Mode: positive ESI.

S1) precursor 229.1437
productMz 81.0700 | rel_int 7 | id C6H9+
productMz 83.0856 | rel_int 5 | id C6H11+
productMz 85.0649 | rel_int 2
productMz 91.0542 | rel_int 4 | id C7H7+
productMz 93.0699 | rel_int 3
productMz 95.0855 | rel_int 6 | id C7H11+
productMz 103.0389 | rel_int 5 | id C4H7O3+
productMz 107.0854 | rel_int 1
productMz 109.1012 | rel_int 100 | id C8H13+
productMz 111.0804 | rel_int 4 | id C7H11O+
productMz 119.0855 | rel_int 9 | id C9H11+
productMz 137.0961 | rel_int 6 | id C9H13O+ loss of C3H8O3
productMz 151.1117 | rel_int 3
productMz 155.1066 | rel_int 12 | id C9H15O2+ loss of C3H6O2
productMz 173.1172 | rel_int 32 | id C9H17O3+ loss of C3H4O
productMz 183.1377 | rel_int 1
productMz 211.1328 | rel_int 2
productMz 229.1434 | rel_int 47 | id precursor
Annotation?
C12H21O4+; most likely C12H20O4 as [M+H]+. No structure assigned. tR 399 s.

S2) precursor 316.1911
productMz 84.0809 | rel_int 6 | id C5H10N+
productMz 95.0856 | rel_int 5 | id C7H11+
productMz 109.1013 | rel_int 7 | id C8H13+
productMz 153.1275 | rel_int 7 | id C10H17O+
productMz 155.0853 | rel_int 5 | id C12H11+
productMz 169.1011 | rel_int 6 | id C13H13+
productMz 213.0907 | rel_int 7 | id C14H13O2+
productMz 215.1067 | rel_int 10 | id C14H15O2+
productMz 235.1313 | rel_int 5
productMz 237.1278 | rel_int 7 | id C17H17O+ loss of C2H9NO2
productMz 255.1381 | rel_int 27 | id C17H19O2+ loss of C2H7NO
productMz 280.1694 | rel_int 13 | id C19H22NO+ loss of 2 H2O
productMz 281.1347 | rel_int 6
productMz 281.1787 | rel_int 5
productMz 298.1090 | rel_int 5
productMz 298.1463 | rel_int 8
productMz 298.1800 | rel_int 100 | id C19H24NO2+ loss of H2O
productMz 316.1913 | rel_int 54 | id precursor
What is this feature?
C19H26NO3+; most likely C19H25NO3 as [M+H]+. No structure assigned. tR 395 s.

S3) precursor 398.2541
productMz 95.0855 | rel_int 31 | id C7H11+
productMz 101.0597 | rel_int 18 | id C5H9O2+
productMz 107.0855 | rel_int 14 | id C8H11+
productMz 109.0648 | rel_int 14 | id C7H9O+
productMz 121.0648 | rel_int 8 | id C8H9O+
productMz 121.1012 | rel_int 20
productMz 123.0804 | rel_int 28
productMz 135.1168 | rel_int 9 | id C10H15+
productMz 138.0913 | rel_int 10
productMz 145.1012 | rel_int 16 | id C11H13+
productMz 147.1169 | rel_int 8 | id C11H15+
productMz 151.0754 | rel_int 41 | id C9H11O2+
productMz 161.0961 | rel_int 9 | id C11H13O+
productMz 163.1118 | rel_int 100 | id C11H15O+
productMz 173.0961 | rel_int 12 | id C12H13O+
productMz 181.1223 | rel_int 10 | id C11H17O2+
productMz 191.1066 | rel_int 29 | id C12H15O2+
productMz 363.1807 | rel_int 8
Which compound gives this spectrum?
C21H36NO6+; most likely C21H32O6 as [M+NH4]+. No structure assigned. tR 395 s.

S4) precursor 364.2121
productMz 125.0596 | rel_int 27 | id C7H9O2+
productMz 135.0805 | rel_int 29
productMz 173.0963 | rel_int 41 | id C12H13O+
productMz 255.1384 | rel_int 28 | id C17H19O2+
productMz 283.1329 | rel_int 33 | id C18H19O3+ loss of C2H11NO2
productMz 283.1689 | rel_int 31 | id C19H23O2+ loss of CH7NO3
productMz 300.1639 | rel_int 25
productMz 301.1436 | rel_int 50 | id C18H21O4+ loss of C2H9NO
productMz 301.1799 | rel_int 29 | id C19H25O3+ loss of CH5NO2
productMz 311.1279 | rel_int 25
productMz 311.1643 | rel_int 39 | id C20H23O3+ loss of 2 H2O + NH3
productMz 318.1746 | rel_int 27
productMz 329.1382 | rel_int 78
productMz 329.1754 | rel_int 100 | id C20H25O4+ loss of H2O + NH3
productMz 346.1697 | rel_int 49
productMz 347.1489 | rel_int 75
productMz 347.1860 | rel_int 81 | id C20H27O5+ loss of NH3
productMz 364.2173 | rel_int 39
Best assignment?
C20H30NO5+; most likely C20H26O5 as [M+NH4]+. No structure assigned. tR 394 s.

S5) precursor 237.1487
productMz 93.0699 | rel_int 3 | id C7H9+
productMz 99.0440 | rel_int 3 | id C5H7O2+
productMz 107.0855 | rel_int 2 | id C8H11+
productMz 109.0647 | rel_int 4 | id C7H9O+
productMz 119.0854 | rel_int 2 | id C9H11+
productMz 121.0647 | rel_int 4 | id C8H9O+
productMz 131.0854 | rel_int 3 | id C10H11+
productMz 135.0803 | rel_int 4
productMz 137.0596 | rel_int 5 | id C8H9O2+
productMz 139.0752 | rel_int 3 | id C8H11O2+ loss of C6H10O
productMz 159.1168 | rel_int 24 | id C12H15+ loss of C2H6O3
productMz 163.0752 | rel_int 7 | id C10H11O2+ loss of C4H10O
productMz 173.1325 | rel_int 3 | id C13H17+ loss of CH2O2 + H2O
productMz 177.1273 | rel_int 8 | id C12H17O+ loss of C2H4O2
productMz 181.0858 | rel_int 15 | id C10H13O3+ loss of C4H8
productMz 191.1429 | rel_int 2 | id C13H19O+ loss of CH2O2
productMz 219.1379 | rel_int 9 | id C14H19O2+ loss of H2O
productMz 237.1484 | rel_int 100 | id precursor
Which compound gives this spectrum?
C14H21O3+; most likely C14H20O3 as [M+H]+. No structure assigned. tR 400 s.

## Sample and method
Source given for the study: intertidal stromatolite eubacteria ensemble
Acquired on: Q Exactive
Sample: method: C18 reverse phase, positive ESI, Q Exactive; site: S5; material: pool water (dissolved organic matter); extract: methanol (100%); setting: stromatolite barrage pool
Dataset: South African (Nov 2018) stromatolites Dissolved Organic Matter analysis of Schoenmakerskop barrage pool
